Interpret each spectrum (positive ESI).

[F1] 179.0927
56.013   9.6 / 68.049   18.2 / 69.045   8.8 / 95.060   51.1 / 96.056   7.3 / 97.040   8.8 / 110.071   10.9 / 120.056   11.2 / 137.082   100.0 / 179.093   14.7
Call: Composition C8H11N4O+; not identified further. Class: Azoles. Eluted at 9.2 min.

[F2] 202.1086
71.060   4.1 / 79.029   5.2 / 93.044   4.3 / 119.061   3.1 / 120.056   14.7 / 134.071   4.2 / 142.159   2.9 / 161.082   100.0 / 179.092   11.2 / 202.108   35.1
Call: Composition C10H12N5+; not identified further. Eluted at 9.2 min.

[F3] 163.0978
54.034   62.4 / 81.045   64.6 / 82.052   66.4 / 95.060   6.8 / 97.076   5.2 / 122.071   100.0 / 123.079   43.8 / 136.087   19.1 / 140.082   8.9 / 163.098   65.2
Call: Fragment formulas: 122.071 C6H8N3+, 81.045 C4H5N2+, 54.034 C3H4N+. Composition C8H11N4+; not identified further. Eluted at 9.2 min.

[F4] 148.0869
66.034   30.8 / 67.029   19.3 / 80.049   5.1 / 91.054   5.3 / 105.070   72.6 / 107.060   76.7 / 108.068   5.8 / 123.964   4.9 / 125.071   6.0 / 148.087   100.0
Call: Peaks explained: 107.060 C6H7N2+, 91.054 C7H7+, 67.029 C3H3N2+, 66.034 C4H4N+. Composition C8H10N3+; not identified further. Eluted at 9.2 min.

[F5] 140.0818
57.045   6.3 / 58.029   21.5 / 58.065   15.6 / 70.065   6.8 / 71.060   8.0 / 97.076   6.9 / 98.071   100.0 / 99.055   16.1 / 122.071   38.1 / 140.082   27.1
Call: Ion C6H10N3O+, likely [M+H]+ of C6H9N3O; structure open. Eluted at 9.2 min.

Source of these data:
Species: Mus musculus
Instrument: Q Exactive
Study: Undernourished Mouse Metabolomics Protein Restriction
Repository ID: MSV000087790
